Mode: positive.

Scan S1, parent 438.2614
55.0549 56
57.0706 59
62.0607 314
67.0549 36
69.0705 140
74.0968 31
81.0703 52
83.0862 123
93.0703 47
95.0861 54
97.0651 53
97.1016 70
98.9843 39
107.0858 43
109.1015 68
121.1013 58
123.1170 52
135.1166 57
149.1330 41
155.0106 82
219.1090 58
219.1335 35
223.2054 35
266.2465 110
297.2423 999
Level 3: LPE 15:1 | C20H40NO7P | [M+H]+. Eluted at 10.7 min.
Peaks:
  55.0549 = C4H7+
  57.0706 = C4H9+
  62.0607 = C2H8NO+
  69.0705 = C5H9+
  81.0703 = C6H9+
  83.0862 = C6H11+
  93.0703 = C7H9+
  95.0861 = C7H11+
  97.0651 = C6H9O+
  97.1016 = C7H13+
  107.0858 = C8H11+
  109.1015 = C8H13+
  121.1013 = C9H13+
  123.1170 = C9H15+
  135.1166 = C10H15+
  149.1330 = C11H17+
  155.0106 = C3H8O5P+
  297.2423 = C18H33O3+

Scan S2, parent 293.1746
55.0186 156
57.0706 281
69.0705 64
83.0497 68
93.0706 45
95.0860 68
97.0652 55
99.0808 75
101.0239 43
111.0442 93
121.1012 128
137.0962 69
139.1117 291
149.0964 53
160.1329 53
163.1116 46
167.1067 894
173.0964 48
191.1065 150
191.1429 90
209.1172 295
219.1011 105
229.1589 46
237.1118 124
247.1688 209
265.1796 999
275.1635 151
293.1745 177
Composition C17H25O4+; not identified further. Confidence 0.99. Eluted at 10.7 min.
Peaks:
  55.0186 = C3H3O+
  57.0706 = C4H9+
  69.0705 = C5H9+
  83.0497 = C5H7O+
  93.0706 = C7H9+
  95.0860 = C7H11+
  97.0652 = C6H9O+
  99.0808 = C6H11O+
  101.0239 = C4H5O3+
  111.0442 = C6H7O2+
  121.1012 = C9H13+
  137.0962 = C9H13O+
  139.1117 = C9H15O+
  149.0964 = C10H13O+
  163.1116 = C11H15O+
  167.1067 = C10H15O2+
  173.0964 = C12H13O+
  191.1065 = C12H15O2+
  191.1429 = C13H19O+
  209.1172 = C12H17O3+ (loss of C5H8O)
  229.1589 = C16H21O+ (loss of CH2O2 + H2O)
  237.1118 = C13H17O4+ (loss of C4H8)
  265.1796 = C16H25O3+ (loss of CO)
  293.1745 = C17H25O4+ (precursor)

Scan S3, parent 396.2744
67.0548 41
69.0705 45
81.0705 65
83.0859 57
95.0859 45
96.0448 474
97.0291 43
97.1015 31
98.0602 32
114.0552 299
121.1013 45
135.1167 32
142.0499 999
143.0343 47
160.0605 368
Composition C22H38NO5+; not identified further. Confidence 1.00. Eluted at 10.8 min.
Peaks:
  67.0548 = C5H7+
  69.0705 = C5H9+
  81.0705 = C6H9+
  83.0859 = C6H11+
  95.0859 = C7H11+
  96.0448 = C5H6NO+
  97.0291 = C5H5O2+
  114.0552 = C5H8NO2+
  121.1013 = C9H13+
  142.0499 = C6H8NO3+
  143.0343 = C6H7O4+
  160.0605 = C6H10NO4+

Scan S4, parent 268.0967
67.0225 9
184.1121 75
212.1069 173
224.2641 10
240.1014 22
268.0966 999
Composition C16H14NO3+; not identified further. Class: Coumarins and derivatives. Confidence 1.00. Eluted at 10.8 min.
Possible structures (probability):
  0.30 Coumarin 343, O=C(O)c1cc2cc3c4c(c2oc1=O)CCCN4CCC3 as [M+H-H2O]+
  0.04 Cc1cc(=O)oc2c1c(=O)n1c3c(cccc23)CCC1 as [M+H]+
  0.66 other
Peaks:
  184.1121 = C13H14N+ (loss of C3O3)
  212.1069 = C14H14NO+ (loss of C2O2)
  268.0966 = C16H14NO3+ (precursor)

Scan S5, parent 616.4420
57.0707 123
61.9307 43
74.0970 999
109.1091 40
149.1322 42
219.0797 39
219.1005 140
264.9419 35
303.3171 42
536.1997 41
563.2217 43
Not annotated. Eluted at 10.8 min.

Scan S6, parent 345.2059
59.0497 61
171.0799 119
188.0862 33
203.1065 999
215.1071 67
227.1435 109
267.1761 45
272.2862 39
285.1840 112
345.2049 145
Ion C21H29O4+, likely [M+H]+ of C21H28O4; structure open. Class: Prenol lipids. Confidence 0.99. Eluted at 10.8 min.
Possible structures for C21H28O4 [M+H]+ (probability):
  0.38 Methyl 15-hydroxy-7-oxodehydroabietate, COC(=O)C1(C)CCCC2(C)c3ccc(C(C)(C)O)cc3C(=O)CC12
  0.27 COC(=O)C1(C)CCCC2(C)c3cc(OC)c(C(C)=O)cc3CCC12
  0.05 COC(=O)C1(C)CCCC2(C)c3cc(O)c(C(C)C)cc3C(=O)CC12
  0.30 other
Peaks:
  59.0497 = C3H7O+
  171.0799 = C12H11O+
  203.1065 = C13H15O2+
  215.1071 = C14H15O2+
  227.1435 = C16H19O+
  345.2049 = C21H29O4+ (precursor)

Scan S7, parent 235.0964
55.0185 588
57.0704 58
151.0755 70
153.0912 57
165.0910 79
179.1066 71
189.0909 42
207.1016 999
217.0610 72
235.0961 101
Composition C13H15O4+; not identified further. Confidence 1.00. Eluted at 10.9 min.
Peaks:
  55.0185 = C3H3O+
  57.0704 = C4H9+
  151.0755 = C9H11O2+ (loss of C4H4O2)
  153.0912 = C9H13O2+ (loss of C4H2O2)
  165.0910 = C10H13O2+ (loss of C3H2O2)
  179.1066 = C11H15O2+ (loss of C2O2)
  189.0909 = C12H13O2+ (loss of CH2O2)
  207.1016 = C12H15O3+ (loss of CO)
  235.0961 = C13H15O4+ (precursor)

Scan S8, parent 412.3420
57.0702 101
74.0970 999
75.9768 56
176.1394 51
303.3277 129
Composition C24H46NO4+; not identified further. Confidence 0.96. Eluted at 10.9 min.
Peaks:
  57.0702 = C4H9+
  74.0970 = C4H12N+

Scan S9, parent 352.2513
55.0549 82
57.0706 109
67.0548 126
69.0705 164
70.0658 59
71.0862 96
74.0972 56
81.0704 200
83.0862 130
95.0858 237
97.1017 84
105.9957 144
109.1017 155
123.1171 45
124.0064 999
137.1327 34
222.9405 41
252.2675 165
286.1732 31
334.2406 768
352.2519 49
Ion C17H38NO4S+, likely [M+H]+ of C17H37NO4S; structure open. Class: Organic sulfonic acids and derivatives. Confidence 0.97. Eluted at 10.9 min.
Possible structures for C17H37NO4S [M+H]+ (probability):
  0.30 Capnine, CC(C)CCCCCCCCCCCC(O)C(N)CS(=O)(=O)O
  0.08 CCCCCCCCCCCCCCC(O)C(N)CS(=O)(=O)O (in silico)
  0.62 other
Peaks:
  55.0549 = C4H7+
  57.0706 = C4H9+
  67.0548 = C5H7+
  69.0705 = C5H9+
  70.0658 = C4H8N+
  71.0862 = C5H11+
  74.0972 = C4H12N+
  81.0704 = C6H9+
  83.0862 = C6H11+
  95.0858 = C7H11+
  97.1017 = C7H13+
  105.9957 = C2H4NO2S+
  109.1017 = C8H13+
  123.1171 = C9H15+
  124.0064 = C2H6NO3S+
  352.2519 = C17H38NO4S+ (precursor)

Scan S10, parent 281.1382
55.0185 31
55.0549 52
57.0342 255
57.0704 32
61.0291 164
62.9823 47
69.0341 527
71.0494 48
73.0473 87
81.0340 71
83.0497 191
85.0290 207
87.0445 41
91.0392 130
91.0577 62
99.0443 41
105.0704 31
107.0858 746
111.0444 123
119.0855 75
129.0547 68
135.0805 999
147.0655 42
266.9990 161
Composition C15H21O5+; not identified further. Confidence 1.00. Eluted at 11.0 min.
Possible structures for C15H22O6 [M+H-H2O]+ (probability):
  0.27 Cc1ccc(C2OC(CO)C(O)C(C(O)CO)O2)cc1C
  0.09 Cc1ccc(C2OCC(O)C(C(O)C(O)CO)O2)cc1C
  0.07 Cc1ccc(C2OCC(O)C(C(O)C(O)CO)O2)c(C)c1
  0.57 other
Peaks:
  55.0549 = C4H7+
  57.0342 = C3H5O+
  61.0291 = C2H5O2+
  69.0341 = C4H5O+
  71.0494 = C4H7O+
  81.0340 = C5H5O+
  83.0497 = C5H7O+
  85.0290 = C4H5O2+
  87.0445 = C4H7O2+
  91.0392 = C3H7O3+
  99.0443 = C5H7O2+
  107.0858 = C8H11+
  111.0444 = C6H7O2+
  119.0855 = C9H11+
  129.0547 = C6H9O3+
  135.0805 = C9H11O+
  147.0655 = C6H11O4+

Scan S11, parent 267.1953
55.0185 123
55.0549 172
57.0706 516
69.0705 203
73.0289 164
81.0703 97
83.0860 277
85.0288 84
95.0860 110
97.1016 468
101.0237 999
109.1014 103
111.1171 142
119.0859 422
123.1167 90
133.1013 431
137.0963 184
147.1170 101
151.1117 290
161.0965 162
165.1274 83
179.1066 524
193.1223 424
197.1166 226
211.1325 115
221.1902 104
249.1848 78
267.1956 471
Composition C16H27O3+; not identified further. Confidence 1.00. Eluted at 11.0 min.
Peaks:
  55.0185 = C3H3O+
  55.0549 = C4H7+
  57.0706 = C4H9+
  69.0705 = C5H9+
  73.0289 = C3H5O2+
  81.0703 = C6H9+
  83.0860 = C6H11+
  85.0288 = C4H5O2+
  95.0860 = C7H11+
  97.1016 = C7H13+
  101.0237 = C4H5O3+
  109.1014 = C8H13+
  111.1171 = C8H15+
  119.0859 = C9H11+
  123.1167 = C9H15+
  133.1013 = C10H13+
  137.0963 = C9H13O+
  147.1170 = C11H15+
  151.1117 = C10H15O+
  165.1274 = C11H17O+
  179.1066 = C11H15O2+ (loss of C5H12O)
  193.1223 = C12H17O2+ (loss of C4H10O)
  211.1325 = C12H19O3+ (loss of C4H8)
  221.1902 = C15H25O+ (loss of CH2O2)
  249.1848 = C16H25O2+ (loss of H2O)
  267.1956 = C16H27O3+ (precursor)

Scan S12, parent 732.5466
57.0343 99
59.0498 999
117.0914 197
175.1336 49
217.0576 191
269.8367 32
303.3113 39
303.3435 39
Best structure, with high confidence: PPG (12), CC(O)COC(C)COC(C)COC(C)COC(C)COC(C)COC(C)COC(C)COC(C)COC(C)COC(C)COC(C)CO (C36H74O13, [M+NH4]+). Class: Organooxygen compounds. Confidence 0.91. Eluted at 11.0 min.
Possible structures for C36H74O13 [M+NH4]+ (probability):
  0.91 PPG (12), CC(O)COC(C)COC(C)COC(C)COC(C)COC(C)COC(C)COC(C)COC(C)COC(C)COC(C)COC(C)CO
  0.09 other
Peaks:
  57.0343 = C3H5O+
  59.0498 = C3H7O+
  117.0914 = C6H13O2+
  175.1336 = C9H19O3+

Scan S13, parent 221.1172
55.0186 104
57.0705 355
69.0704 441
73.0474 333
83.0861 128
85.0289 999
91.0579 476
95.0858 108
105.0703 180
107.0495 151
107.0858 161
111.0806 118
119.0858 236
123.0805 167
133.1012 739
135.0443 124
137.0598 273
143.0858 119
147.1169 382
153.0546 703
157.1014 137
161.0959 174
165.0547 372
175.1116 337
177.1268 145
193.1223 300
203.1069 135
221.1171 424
Composition C13H17O3+; not identified further. Confidence 1.00. Eluted at 11.0 min.
Peaks:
  55.0186 = C3H3O+
  57.0705 = C4H9+
  69.0704 = C5H9+
  83.0861 = C6H11+
  85.0289 = C4H5O2+
  95.0858 = C7H11+
  105.0703 = C8H9+
  107.0495 = C7H7O+
  107.0858 = C8H11+
  111.0806 = C7H11O+
  119.0858 = C9H11+
  123.0805 = C8H11O+ (loss of C5H6O2)
  133.1012 = C10H13+ (loss of C3H4O3)
  135.0443 = C8H7O2+ (loss of C5H10O)
  137.0598 = C8H9O2+ (loss of C5H8O)
  143.0858 = C11H11+ (loss of C2H6O3)
  147.1169 = C11H15+ (loss of C2H2O3)
  153.0546 = C8H9O3+ (loss of C5H8)
  157.1014 = C12H13+ (loss of CH2O2 + H2O)
  161.0959 = C11H13O+ (loss of C2H4O2)
  165.0547 = C9H9O3+ (loss of C4H8)
  175.1116 = C12H15O+ (loss of CH2O2)
  193.1223 = C12H17O2+ (loss of CO)
  203.1069 = C13H15O2+ (loss of H2O)
  221.1171 = C13H17O3+ (precursor)

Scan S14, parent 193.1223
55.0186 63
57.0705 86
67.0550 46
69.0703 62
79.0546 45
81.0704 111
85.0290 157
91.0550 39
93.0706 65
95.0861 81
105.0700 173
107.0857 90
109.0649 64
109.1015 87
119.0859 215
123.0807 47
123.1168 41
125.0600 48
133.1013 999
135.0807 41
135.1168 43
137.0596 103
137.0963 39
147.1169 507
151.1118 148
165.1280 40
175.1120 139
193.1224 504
Composition C12H17O2+; not identified further. Confidence 1.00. May be an in-source fragment of S11. Eluted at 11.0 min.
Peaks:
  55.0186 = C3H3O+
  57.0705 = C4H9+
  67.0550 = C5H7+
  69.0703 = C5H9+
  79.0546 = C6H7+
  81.0704 = C6H9+
  85.0290 = C4H5O2+
  93.0706 = C7H9+
  95.0861 = C7H11+ (loss of C5H6O2)
  105.0700 = C8H9+ (loss of C4H8O2)
  107.0857 = C8H11+ (loss of C4H6O2)
  109.0649 = C7H9O+ (loss of C5H8O)
  109.1015 = C8H13+ (loss of C4H4O2)
  119.0859 = C9H11+ (loss of C3H6O2)
  123.0807 = C8H11O+ (loss of C4H6O)
  123.1168 = C9H15+ (loss of C3H2O2)
  125.0600 = C7H9O2+ (loss of C5H8)
  133.1013 = C10H13+ (loss of C2H4O2)
  135.0807 = C9H11O+ (loss of C3H6O)
  135.1168 = C10H15+ (loss of C2H2O2)
  137.0596 = C8H9O2+ (loss of C4H8)
  147.1169 = C11H15+ (loss of CH2O2)
  151.1118 = C10H15O+ (loss of C2H2O)
  165.1280 = C11H17O+ (loss of CO)
  175.1120 = C12H15O+ (loss of H2O)
  193.1224 = C12H17O2+ (precursor)

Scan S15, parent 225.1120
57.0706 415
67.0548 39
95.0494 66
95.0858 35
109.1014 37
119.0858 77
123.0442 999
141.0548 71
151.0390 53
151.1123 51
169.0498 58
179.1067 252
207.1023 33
Ion C12H17O4+, likely [M+H]+ of C12H16O4; structure open. Confidence 0.97. Eluted at 11.0 min.
Peaks:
  57.0706 = C4H9+
  95.0494 = C6H7O+
  119.0858 = C9H11+
  123.0442 = C7H7O2+
  141.0548 = C7H9O3+ (loss of C5H8O)
  151.0390 = C8H7O3+ (loss of C4H10O)
  151.1123 = C10H15O+ (loss of C2H2O3)
  169.0498 = C8H9O4+ (loss of C4H8)
  179.1067 = C11H15O2+ (loss of CH2O2)

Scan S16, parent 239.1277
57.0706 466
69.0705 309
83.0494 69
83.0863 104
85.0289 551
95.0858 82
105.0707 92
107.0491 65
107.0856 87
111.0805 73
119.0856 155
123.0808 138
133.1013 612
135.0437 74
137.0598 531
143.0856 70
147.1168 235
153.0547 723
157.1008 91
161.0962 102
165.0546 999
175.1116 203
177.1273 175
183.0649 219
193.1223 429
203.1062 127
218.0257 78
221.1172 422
Composition C13H19O4+; not identified further. Confidence 0.99. Eluted at 11.1 min.
Peaks:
  57.0706 = C4H9+
  69.0705 = C5H9+
  83.0494 = C5H7O+
  83.0863 = C6H11+
  85.0289 = C4H5O2+
  95.0858 = C7H11+
  105.0707 = C8H9+
  107.0491 = C7H7O+
  107.0856 = C8H11+
  111.0805 = C7H11O+
  119.0856 = C9H11+
  123.0808 = C8H11O+
  133.1013 = C10H13+
  135.0437 = C8H7O2+
  137.0598 = C8H9O2+
  143.0856 = C11H11+ (loss of C2H8O4)
  147.1168 = C11H15+ (loss of C2H4O4)
  153.0547 = C8H9O3+ (loss of C5H10O)
  157.1008 = C12H13+ (loss of CH6O4)
  161.0962 = C11H13O+ (loss of C2H6O3)
  165.0546 = C9H9O3+ (loss of C4H10O)
  175.1116 = C12H15O+ (loss of CH2O2 + H2O)
  177.1273 = C12H17O+ (loss of CH2O3)
  183.0649 = C9H11O4+ (loss of C4H8)
  193.1223 = C12H17O2+ (loss of CH2O2)
  221.1172 = C13H17O3+ (loss of H2O)

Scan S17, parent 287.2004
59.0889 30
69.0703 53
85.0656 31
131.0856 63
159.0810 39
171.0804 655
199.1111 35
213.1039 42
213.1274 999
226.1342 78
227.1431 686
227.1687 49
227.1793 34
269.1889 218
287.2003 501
Composition C19H27O2+; not identified further. Class: Prenol lipids. Confidence 1.00. Eluted at 11.2 min.
Peaks:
  69.0703 = C5H9+
  131.0856 = C10H11+
  171.0804 = C12H11O+
  213.1274 = C15H17O+ (loss of C4H10O)
  227.1431 = C16H19O+ (loss of C3H8O)
  287.2003 = C19H27O2+ (precursor)

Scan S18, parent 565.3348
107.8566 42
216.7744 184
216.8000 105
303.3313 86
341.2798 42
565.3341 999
Not annotated. Eluted at 11.2 min.

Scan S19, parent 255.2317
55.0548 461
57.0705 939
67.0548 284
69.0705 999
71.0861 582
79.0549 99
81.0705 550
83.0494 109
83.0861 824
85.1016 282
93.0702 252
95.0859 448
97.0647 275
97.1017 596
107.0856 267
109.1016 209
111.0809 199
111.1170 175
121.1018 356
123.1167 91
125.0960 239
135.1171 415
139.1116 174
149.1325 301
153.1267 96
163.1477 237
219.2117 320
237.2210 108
Composition C16H31O2+; not identified further. Class: Fatty Acyls. Confidence 1.00. Eluted at 11.2 min.
Peaks:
  55.0548 = C4H7+
  57.0705 = C4H9+
  67.0548 = C5H7+
  69.0705 = C5H9+
  71.0861 = C5H11+
  79.0549 = C6H7+
  81.0705 = C6H9+
  83.0494 = C5H7O+
  83.0861 = C6H11+
  85.1016 = C6H13+
  93.0702 = C7H9+
  95.0859 = C7H11+
  97.0647 = C6H9O+
  97.1017 = C7H13+
  107.0856 = C8H11+
  109.1016 = C8H13+
  111.0809 = C7H11O+
  111.1170 = C8H15+
  121.1018 = C9H13+
  123.1167 = C9H15+
  125.0960 = C8H13O+
  135.1171 = C10H15+
  139.1116 = C9H15O+
  219.2117 = C16H27+ (loss of 2 H2O)
  237.2210 = C16H29O+ (loss of H2O)

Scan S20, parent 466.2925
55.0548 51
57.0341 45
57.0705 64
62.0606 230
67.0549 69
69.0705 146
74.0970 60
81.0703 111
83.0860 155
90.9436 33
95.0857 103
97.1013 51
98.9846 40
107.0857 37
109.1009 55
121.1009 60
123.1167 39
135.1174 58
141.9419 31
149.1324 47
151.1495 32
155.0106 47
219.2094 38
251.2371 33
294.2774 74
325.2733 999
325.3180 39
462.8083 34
[M+H]+ of LPE 17:1, C22H44NO7P (rule-based lipid annotation). Eluted at 11.2 min.
Peaks:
  55.0548 = C4H7+
  57.0341 = C3H5O+
  57.0705 = C4H9+
  62.0606 = C2H8NO+
  67.0549 = C5H7+
  69.0705 = C5H9+
  74.0970 = C4H12N+
  81.0703 = C6H9+
  83.0860 = C6H11+
  95.0857 = C7H11+
  97.1013 = C7H13+
  98.9846 = H4O4P+
  109.1009 = C8H13+
  121.1009 = C9H13+
  135.1174 = C10H15+
  149.1324 = C11H17+
  155.0106 = C3H8O5P+

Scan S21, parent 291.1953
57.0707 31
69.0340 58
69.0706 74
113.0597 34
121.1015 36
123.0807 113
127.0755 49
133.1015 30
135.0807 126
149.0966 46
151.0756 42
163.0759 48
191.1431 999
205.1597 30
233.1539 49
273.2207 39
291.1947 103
Composition C18H27O3+; not identified further. Confidence 0.99. Eluted at 11.3 min.
Peaks:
  69.0340 = C4H5O+
  69.0706 = C5H9+
  123.0807 = C8H11O+
  127.0755 = C7H11O2+
  135.0807 = C9H11O+
  149.0966 = C10H13O+
  151.0756 = C9H11O2+
  163.0759 = C10H11O2+
  191.1431 = C13H19O+
  233.1539 = C15H21O2+ (loss of C3H6O)
  291.1947 = C18H27O3+ (precursor)

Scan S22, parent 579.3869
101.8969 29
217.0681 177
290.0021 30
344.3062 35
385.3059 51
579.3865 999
Unknown. Eluted at 11.3 min.

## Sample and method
Sample origin: Desmonostoc sp. PCC 7906
Acquired on: Q Exactive HF
Study design: A panel of cyanobacterial strains was grown and sampled as culture supernatant (solid-phase extracted) and as cell pellet extract for non-targeted LC-MS/MS metabolomics. The study supports a native metabolomics screen for chymotrypsin-binding protease inhibitors. Blanks, a medium control and a QC are included.
Method: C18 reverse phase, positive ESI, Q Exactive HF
Extract: solid-phase extraction of supernatant
Material: culture supernatant (SPE)
Title: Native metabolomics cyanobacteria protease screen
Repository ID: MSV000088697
